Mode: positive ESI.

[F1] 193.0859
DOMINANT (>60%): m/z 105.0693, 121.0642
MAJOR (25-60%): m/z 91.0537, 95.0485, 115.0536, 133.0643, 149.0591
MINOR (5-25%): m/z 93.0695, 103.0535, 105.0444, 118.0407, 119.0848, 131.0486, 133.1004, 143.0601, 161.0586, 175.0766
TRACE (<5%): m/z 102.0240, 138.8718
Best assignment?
Ion formula C11H13O3+; adduct and structure open. (p = 1.00). RT 9.0 min.

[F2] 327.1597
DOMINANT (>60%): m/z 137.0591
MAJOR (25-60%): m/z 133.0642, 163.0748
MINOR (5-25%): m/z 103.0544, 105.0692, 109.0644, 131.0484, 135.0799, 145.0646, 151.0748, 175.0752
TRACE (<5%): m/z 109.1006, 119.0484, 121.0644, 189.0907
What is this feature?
Assigned ions: 163.0748 C10H11O2+, 137.0591 C8H9O2+, 133.0642 C9H9O+, 131.0484 C9H7O+. Ion formula C20H23O4+; adduct and structure open. (p = 1.00). RT 8.7 min.
Structure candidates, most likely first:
Secoisolariciresinol, COc1cc(CC(CO)C(CO)Cc2ccc(O)c(OC)c2)ccc1O as [M+H-2H2O]+, p=0.30
COc1ccc2c(c1)CC(C1COc3ccc(OC)cc3C1)CO2 as [M+H]+, p=0.03
none of these, p=0.67

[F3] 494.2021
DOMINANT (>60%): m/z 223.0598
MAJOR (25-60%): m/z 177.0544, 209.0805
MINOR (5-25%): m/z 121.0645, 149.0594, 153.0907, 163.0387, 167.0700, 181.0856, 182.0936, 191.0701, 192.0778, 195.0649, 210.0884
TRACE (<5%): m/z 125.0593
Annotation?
Assigned ions: 223.0598 C11H11O5+, 209.0805 C11H13O4+, 181.0856 C10H13O3+, 177.0544 C10H9O3+, 163.0387 C9H7O3+, 149.0594 C9H9O2+. Ion C24H32NO10+, likely [M+NH4]+ of C24H28O10; structure open. (p = 0.99). RT 8.8 min.
Structure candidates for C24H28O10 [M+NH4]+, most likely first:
COc1cc(C(=O)C(COC(C)=O)Oc2c(OC)cc(C)cc2OC)cc(OC)c1OC(C)=O, p=0.08
COc1cc(C(OC(C)=O)C(C)Oc2c(OC)cc(C=CC(=O)O)cc2OC)cc(OC)c1O (in silico), p=0.04
none of these, p=0.88

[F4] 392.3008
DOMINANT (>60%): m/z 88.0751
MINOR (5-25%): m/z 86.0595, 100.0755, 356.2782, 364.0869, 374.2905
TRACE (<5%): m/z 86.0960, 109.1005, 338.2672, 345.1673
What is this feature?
Peaks explained: 356.2782 C20H38NO4+, 88.0751 C4H10NO+. Ion C20H42NO6+, likely [M+H]+ of C20H41NO6; structure open. (p = 0.90). RT 9.1 min.

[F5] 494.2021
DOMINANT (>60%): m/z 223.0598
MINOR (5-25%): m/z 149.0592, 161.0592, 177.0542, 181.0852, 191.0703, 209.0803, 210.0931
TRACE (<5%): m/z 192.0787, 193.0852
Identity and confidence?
Fragment formulas: 223.0598 C11H11O5+, 177.0542 C10H9O3+. Ion C24H32NO10+, likely [M+NH4]+ of C24H28O10; structure open. (p = 0.96). RT 9.1 min.
Structure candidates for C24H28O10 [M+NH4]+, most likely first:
COc1cc(C(=O)C(COC(C)=O)Oc2c(OC)cc(C)cc2OC)cc(OC)c1OC(C)=O, p=0.08
COc1cc(C(OC(C)=O)C(C)Oc2c(OC)cc(C=CC(=O)O)cc2OC)cc(OC)c1O (in silico), p=0.04
none of these, p=0.88

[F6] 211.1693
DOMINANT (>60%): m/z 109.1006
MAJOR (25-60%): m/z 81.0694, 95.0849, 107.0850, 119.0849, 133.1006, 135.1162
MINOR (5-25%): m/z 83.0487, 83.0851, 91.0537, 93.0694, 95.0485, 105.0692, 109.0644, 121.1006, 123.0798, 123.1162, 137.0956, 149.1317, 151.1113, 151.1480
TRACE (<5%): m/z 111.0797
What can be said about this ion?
Main product ions: 135.1162 C10H15+, 109.1006 C8H13+, 95.0849 C7H11+. Ion formula C13H23O2+; adduct and structure open. (p = 1.00). RT 9.1 min.

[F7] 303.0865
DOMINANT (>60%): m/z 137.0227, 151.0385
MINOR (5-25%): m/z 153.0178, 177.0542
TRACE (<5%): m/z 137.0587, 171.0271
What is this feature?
Fragment formulas: 151.0385 C8H7O3+, 137.0227 C7H5O3+. Ion C16H15O6+, likely [M+H]+ of C16H14O6; structure open. (p = 0.99). RT 8.9 min.

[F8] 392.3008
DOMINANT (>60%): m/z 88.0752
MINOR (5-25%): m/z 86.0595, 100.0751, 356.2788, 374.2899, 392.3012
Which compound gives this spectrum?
Fragments: 356.2788 C20H38NO4+, 100.0751 C5H10NO+, 88.0752 C4H10NO+, 86.0595 C4H8NO+. Ion C20H42NO6+, likely [M+H]+ of C20H41NO6; structure open. (p = 0.90). RT 9.0 min.

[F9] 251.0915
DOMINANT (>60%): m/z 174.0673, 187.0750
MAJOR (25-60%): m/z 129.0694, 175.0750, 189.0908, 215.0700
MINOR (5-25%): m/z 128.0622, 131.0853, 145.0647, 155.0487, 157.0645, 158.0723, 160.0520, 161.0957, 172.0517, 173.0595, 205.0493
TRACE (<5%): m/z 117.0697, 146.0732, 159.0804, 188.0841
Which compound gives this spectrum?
Fragments: 189.0908 C12H13O2+, 187.0750 C12H11O2+, 129.0694 C10H9+. Ion C13H15O5+, likely [M+H]+ of C13H14O5; structure open. (p = 0.98). RT 9.0 min.

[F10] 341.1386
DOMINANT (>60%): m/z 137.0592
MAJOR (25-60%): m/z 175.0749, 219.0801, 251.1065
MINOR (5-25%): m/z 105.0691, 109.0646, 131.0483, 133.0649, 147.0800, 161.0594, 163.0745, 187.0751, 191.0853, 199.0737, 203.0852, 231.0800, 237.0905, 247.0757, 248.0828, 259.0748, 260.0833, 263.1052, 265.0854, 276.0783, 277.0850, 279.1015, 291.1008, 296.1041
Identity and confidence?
Main product ions: 251.1065 C17H15O2+, 219.0801 C16H11O+, 175.0749 C11H11O2+, 137.0592 C8H9O2+. Ion formula C20H21O5+; adduct and structure open. (p = 1.00). RT 9.0 min.
Structure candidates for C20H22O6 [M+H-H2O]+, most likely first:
Dehydrodiconiferyl alcohol, COc1cc(C2Oc3c(OC)cc(C=CCO)cc3C2CO)ccc1O, p=0.09
COc1cc(C2Oc3cc(C=CCO)cc(OC)c3C2CO)ccc1O, p=0.03
none of these, p=0.88

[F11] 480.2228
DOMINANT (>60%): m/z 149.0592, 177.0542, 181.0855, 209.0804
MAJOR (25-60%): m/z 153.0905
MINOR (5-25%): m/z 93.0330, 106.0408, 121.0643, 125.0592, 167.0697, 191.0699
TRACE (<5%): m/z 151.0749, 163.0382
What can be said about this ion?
Fragment formulas: 209.0804 C11H13O4+, 177.0542 C10H9O3+, 149.0592 C9H9O2+. Ion C24H34NO9+, likely [M+NH4]+ of C24H30O9; structure open. (p = 0.97). RT 8.8 min.

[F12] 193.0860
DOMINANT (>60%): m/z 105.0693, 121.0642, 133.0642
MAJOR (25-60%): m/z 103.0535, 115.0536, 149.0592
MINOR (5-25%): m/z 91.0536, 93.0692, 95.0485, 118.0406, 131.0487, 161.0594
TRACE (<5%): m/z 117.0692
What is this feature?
Peaks explained: 133.0642 C9H9O+, 121.0642 C8H9O+, 105.0693 C8H9+. Ion formula C11H13O3+; adduct and structure open. Possibly formed in the source. (p = 1.00). RT 8.9 min.

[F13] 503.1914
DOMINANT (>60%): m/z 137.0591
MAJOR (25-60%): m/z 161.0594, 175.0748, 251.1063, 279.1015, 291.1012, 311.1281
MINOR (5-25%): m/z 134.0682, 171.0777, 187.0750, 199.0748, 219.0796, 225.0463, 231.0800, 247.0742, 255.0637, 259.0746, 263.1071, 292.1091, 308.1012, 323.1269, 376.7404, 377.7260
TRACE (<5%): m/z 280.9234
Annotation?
Peaks explained: 291.1012 C19H15O3+, 251.1063 C17H15O2+, 187.0750 C12H11O2+, 175.0748 C11H11O2+, 161.0594 C10H9O2+, 137.0591 C8H9O2+. Ion formula C26H31O10+; adduct and structure open. (p = 1.00). RT 8.8 min.

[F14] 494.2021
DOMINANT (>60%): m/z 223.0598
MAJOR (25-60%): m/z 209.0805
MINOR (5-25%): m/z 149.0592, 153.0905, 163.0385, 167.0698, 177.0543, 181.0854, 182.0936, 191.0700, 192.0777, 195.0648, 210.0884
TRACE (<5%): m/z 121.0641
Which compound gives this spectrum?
Fragments: 223.0598 C11H11O5+, 209.0805 C11H13O4+, 195.0648 C10H11O4+, 181.0854 C10H13O3+, 177.0543 C10H9O3+, 149.0592 C9H9O2+. Ion C24H32NO10+, likely [M+NH4]+ of C24H28O10; structure open. (p = 0.99). RT 8.8 min.
Structure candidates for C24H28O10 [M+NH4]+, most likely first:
COc1cc(C(=O)C(COC(C)=O)Oc2c(OC)cc(C)cc2OC)cc(OC)c1OC(C)=O, p=0.08
COc1cc(C(OC(C)=O)C(C)Oc2c(OC)cc(C=CC(=O)O)cc2OC)cc(OC)c1O (in silico), p=0.04
none of these, p=0.88

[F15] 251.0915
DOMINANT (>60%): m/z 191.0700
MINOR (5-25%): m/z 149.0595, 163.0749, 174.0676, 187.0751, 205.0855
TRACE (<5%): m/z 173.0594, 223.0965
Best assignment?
Fragments: 191.0700 C11H11O3+, 187.0751 C12H11O2+, 163.0749 C10H11O2+. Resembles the [M+H]+ spectrum of Pyrenocine A (CC=CC(=O)c1c(OC)cc(=O)oc1C, m/z 209.0808); the precursor differs by +C2H2O. Likely C13H14O5, observed as [M+H]+. The formula is firmer than the structure. RT 8.8 min.

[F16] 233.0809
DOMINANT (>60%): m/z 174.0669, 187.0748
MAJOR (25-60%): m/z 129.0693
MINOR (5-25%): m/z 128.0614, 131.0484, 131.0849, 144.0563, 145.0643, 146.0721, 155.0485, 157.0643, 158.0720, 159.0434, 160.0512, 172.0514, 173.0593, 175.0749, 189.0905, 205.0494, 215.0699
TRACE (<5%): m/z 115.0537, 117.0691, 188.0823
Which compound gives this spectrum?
Assigned ions: 189.0905 C12H13O2+, 187.0748 C12H11O2+, 175.0749 C11H11O2+, 173.0593 C11H9O2+, 155.0485 C11H7O+, 129.0693 C10H9+. Ion formula C13H13O4+; adduct and structure open. (p = 1.00). RT 9.0 min.

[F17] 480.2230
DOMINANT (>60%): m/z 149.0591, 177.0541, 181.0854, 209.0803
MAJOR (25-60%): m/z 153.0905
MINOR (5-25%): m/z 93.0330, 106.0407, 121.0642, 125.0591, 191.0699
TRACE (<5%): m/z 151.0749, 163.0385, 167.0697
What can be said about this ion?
Fragment formulas: 209.0803 C11H13O4+, 181.0854 C10H13O3+, 177.0541 C10H9O3+, 153.0905 C9H13O2+, 149.0591 C9H9O2+, 121.0642 C8H9O+. Ion C24H34NO9+, likely [M+NH4]+ of C24H30O9; structure open. (p = 0.97). RT 8.8 min.

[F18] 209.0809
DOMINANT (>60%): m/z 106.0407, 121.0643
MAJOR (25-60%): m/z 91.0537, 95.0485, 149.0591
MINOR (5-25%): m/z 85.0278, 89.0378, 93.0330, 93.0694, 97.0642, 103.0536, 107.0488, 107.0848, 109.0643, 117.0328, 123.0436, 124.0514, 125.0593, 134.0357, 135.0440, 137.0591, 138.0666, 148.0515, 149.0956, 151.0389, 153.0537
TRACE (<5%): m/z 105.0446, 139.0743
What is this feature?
Assigned ions: 149.0591 C9H9O2+, 137.0591 C8H9O2+, 121.0643 C8H9O+, 103.0536 C8H7+, 95.0485 C6H7O+, 91.0537 C7H7+. Ion formula C11H13O4+; adduct and structure open. (p = 1.00). RT 8.9 min.

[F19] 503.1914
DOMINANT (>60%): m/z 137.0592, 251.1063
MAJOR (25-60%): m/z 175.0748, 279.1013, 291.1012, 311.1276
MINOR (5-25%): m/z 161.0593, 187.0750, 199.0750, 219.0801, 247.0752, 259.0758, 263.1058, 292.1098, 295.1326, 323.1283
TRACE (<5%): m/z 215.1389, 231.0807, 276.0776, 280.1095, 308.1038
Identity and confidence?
Main product ions: 279.1013 C18H15O3+, 251.1063 C17H15O2+, 175.0748 C11H11O2+, 137.0592 C8H9O2+. Ion formula C26H31O10+; adduct and structure open. (p = 1.00). RT 9.0 min.

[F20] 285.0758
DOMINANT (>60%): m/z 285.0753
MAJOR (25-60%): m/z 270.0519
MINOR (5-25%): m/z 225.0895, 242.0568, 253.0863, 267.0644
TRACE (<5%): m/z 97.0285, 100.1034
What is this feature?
Peaks explained: 267.0644 C16H11O4+, 97.0285 C5H5O2+. Ion formula C16H13O5+; adduct and structure open. Possibly formed in the source. (p = 1.00). RT 8.9 min.

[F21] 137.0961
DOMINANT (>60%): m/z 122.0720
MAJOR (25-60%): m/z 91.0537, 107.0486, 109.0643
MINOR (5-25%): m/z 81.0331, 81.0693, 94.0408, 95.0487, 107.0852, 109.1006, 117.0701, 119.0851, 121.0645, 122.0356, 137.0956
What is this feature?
Main product ions: 107.0486 C7H7O+, 91.0537 C7H7+. Ion formula C9H13O+; adduct and structure open. (p = 1.00). RT 8.8 min.

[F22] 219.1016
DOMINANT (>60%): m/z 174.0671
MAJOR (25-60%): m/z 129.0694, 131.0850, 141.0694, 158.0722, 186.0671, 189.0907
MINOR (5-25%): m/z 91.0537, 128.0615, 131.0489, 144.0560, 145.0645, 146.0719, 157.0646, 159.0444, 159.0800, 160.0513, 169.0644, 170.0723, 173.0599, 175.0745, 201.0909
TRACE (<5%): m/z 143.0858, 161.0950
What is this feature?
Fragment formulas: 201.0909 C13H13O2+, 189.0907 C12H13O2+, 157.0646 C11H9O+, 141.0694 C11H9+, 131.0850 C10H11+, 129.0694 C10H9+. Ion formula C13H15O3+; adduct and structure open. (p = 1.00). RT 8.8 min.

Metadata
Organism: Sorghum bicolor
Instrument: Orbitrap Fusion
Material: root
Method: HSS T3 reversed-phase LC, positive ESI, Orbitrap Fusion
Strain: accession PI29
Project: Sorghum Root Metabolomics
